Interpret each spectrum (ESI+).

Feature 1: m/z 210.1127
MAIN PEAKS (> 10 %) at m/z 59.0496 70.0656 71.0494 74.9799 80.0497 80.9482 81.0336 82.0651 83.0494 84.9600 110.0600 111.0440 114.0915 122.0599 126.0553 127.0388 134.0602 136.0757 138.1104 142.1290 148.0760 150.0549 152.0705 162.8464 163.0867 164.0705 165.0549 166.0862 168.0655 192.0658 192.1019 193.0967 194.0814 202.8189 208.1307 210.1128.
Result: Ion formula C11H16NO3+; adduct and structure open. Estimated probability 0.99. Eluted at 9.1 min.
Peaks: 59.0496 C3H7O+ | 70.0656 C4H8N+ | 71.0494 C4H7O+ | 80.0497 C5H6N+ | 81.0336 C5H5O+ | 82.0651 C5H8N+ | 83.0494 C5H7O+ | 110.0600 C6H8NO+ | 111.0440 C6H7O2+ (loss of C5H9NO) | 114.0915 C6H12NO+ (loss of C5H4O2) | 122.0599 C7H8NO+ (loss of C4H8O2) | 126.0553 C6H8NO2+ (loss of C5H8O) | 127.0388 C6H7O3+ (loss of C5H9N) | 134.0602 C8H8NO+ (loss of C3H8O2) | 136.0757 C8H10NO+ (loss of C3H6O2) | 148.0760 C9H10NO+ (loss of C2H6O2) | 150.0549 C8H8NO2+ (loss of C3H8O) | 152.0705 C8H10NO2+ (loss of C3H6O) | 164.0705 C9H10NO2+ (loss of C2H6O) | 165.0549 C9H9O3+ (loss of C2H7N) | 166.0862 C9H12NO2+ (loss of C2H4O) | 168.0655 C8H10NO3+ (loss of C3H6) | 192.1019 C11H14NO2+ (loss of H2O) | 194.0814 C10H12NO3+ (loss of CH4) | 210.1128 precursor

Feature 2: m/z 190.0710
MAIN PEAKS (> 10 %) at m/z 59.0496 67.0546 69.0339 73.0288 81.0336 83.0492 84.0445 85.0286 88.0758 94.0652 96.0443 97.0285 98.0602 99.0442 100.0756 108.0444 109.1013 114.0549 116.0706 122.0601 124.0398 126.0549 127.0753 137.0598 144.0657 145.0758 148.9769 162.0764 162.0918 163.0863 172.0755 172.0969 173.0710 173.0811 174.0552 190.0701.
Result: Ion formula C7H12NO5+; adduct and structure open. Estimated probability 0.98. Eluted at 8.7 min.
Peaks: 59.0496 C3H7O+ | 67.0546 C5H7+ | 69.0339 C4H5O+ | 73.0288 C3H5O2+ | 81.0336 C5H5O+ | 83.0492 C5H7O+ | 84.0445 C4H6NO+ | 85.0286 C4H5O2+ | 88.0758 C4H10NO+ | 94.0652 C6H8N+ (loss of CH4O5) | 96.0443 C5H6NO+ (loss of C2H6O4) | 97.0285 C5H5O2+ (loss of C2H7NO3) | 98.0602 C5H8NO+ (loss of C2H4O4) | 99.0442 C5H7O2+ (loss of C2H5NO3) | 100.0756 C5H10NO+ (loss of C2H2O4) | 108.0444 C6H6NO+ (loss of CH6O4) | 114.0549 C5H8NO2+ (loss of C2H4O3) | 116.0706 C5H10NO2+ (loss of C2H2O3) | 124.0398 C6H6NO2+ (loss of CH6O3) | 126.0549 C6H8NO2+ (loss of CH2O2 + H2O) | 144.0657 C6H10NO3+ (loss of CH2O2) | 162.0764 C6H12NO4+ (loss of CO) | 190.0701 precursor

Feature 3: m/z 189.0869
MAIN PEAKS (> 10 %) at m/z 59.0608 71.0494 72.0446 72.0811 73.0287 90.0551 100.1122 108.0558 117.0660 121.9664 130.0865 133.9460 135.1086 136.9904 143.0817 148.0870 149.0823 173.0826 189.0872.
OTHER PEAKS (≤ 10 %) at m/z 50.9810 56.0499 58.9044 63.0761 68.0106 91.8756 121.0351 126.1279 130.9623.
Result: Ion formula C7H13N2O4+; adduct and structure open. Class: Carboxylic acids and derivatives. Estimated probability 0.98. Eluted at 8.1 min.
Peaks: 56.0499 C3H6N+ | 59.0608 C2H7N2+ | 71.0494 C4H7O+ | 72.0446 C3H6NO+ | 72.0811 C4H10N+ | 73.0287 C3H5O2+ | 90.0551 C3H8NO2+ (loss of C4H5NO2) | 117.0660 C4H9N2O2+ (loss of C3H4O2) | 130.0865 C6H12NO2+ (loss of CHNO2) | 143.0817 C6H11N2O2+ (loss of CH2O2) | 189.0872 precursor

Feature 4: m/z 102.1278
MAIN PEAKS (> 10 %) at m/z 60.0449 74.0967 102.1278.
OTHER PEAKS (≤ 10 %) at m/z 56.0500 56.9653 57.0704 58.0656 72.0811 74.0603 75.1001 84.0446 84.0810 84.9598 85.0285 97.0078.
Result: C6H16N+; most likely C6H15N as [M+H]+. No structure assigned. Estimated probability 0.97. Eluted at 8.9 min.
Peaks: 57.0704 C4H9+ (loss of C2H7N) | 58.0656 C3H8N+ (loss of C3H8) | 72.0811 C4H10N+ (loss of C2H6) | 74.0967 C4H12N+ (loss of C2H4) | 102.1278 precursor
Possible structures for C6H15N [M+H]+ (probability): Triethylamine, CCN(CC)CC (56%) | not listed (44%)

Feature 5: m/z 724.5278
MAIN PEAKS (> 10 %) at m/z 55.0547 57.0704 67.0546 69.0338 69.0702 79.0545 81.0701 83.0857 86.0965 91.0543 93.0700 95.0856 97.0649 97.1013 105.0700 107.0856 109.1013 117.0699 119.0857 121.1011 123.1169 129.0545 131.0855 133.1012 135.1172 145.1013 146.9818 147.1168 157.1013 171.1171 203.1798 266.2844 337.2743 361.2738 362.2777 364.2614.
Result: Ion formula C41H75NO7P+; adduct and structure open. Estimated probability 1.00. Eluted at 8.1 min.
Peaks: 55.0547 C4H7+ | 57.0704 C4H9+ | 67.0546 C5H7+ | 69.0338 C4H5O+ | 69.0702 C5H9+ | 79.0545 C6H7+ | 81.0701 C6H9+ | 83.0857 C6H11+ | 86.0965 C5H12N+ | 91.0543 C7H7+ | 93.0700 C7H9+ | 95.0856 C7H11+ | 97.0649 C6H9O+ | 97.1013 C7H13+ | 105.0700 C8H9+ | 107.0856 C8H11+ | 109.1013 C8H13+ | 117.0699 C9H9+ | 119.0857 C9H11+ | 121.1011 C9H13+ | 123.1169 C9H15+ | 129.0545 C6H9O3+ | 131.0855 C10H11+ | 133.1012 C10H13+ | 135.1172 C10H15+ | 145.1013 C11H13+ | 147.1168 C11H15+ | 157.1013 C12H13+ | 171.1171 C13H15+ | 203.1798 C15H23+ | 266.2844 C18H36N+ | 337.2743 C21H37O3+ | 361.2738 C23H37O3+ | 364.2614 C18H39NO4P+

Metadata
Organism: Homo sapiens
Mass spectrometer: Q Exactive
This injection: material: human milk
Keywords: Human milk, Breastmilk
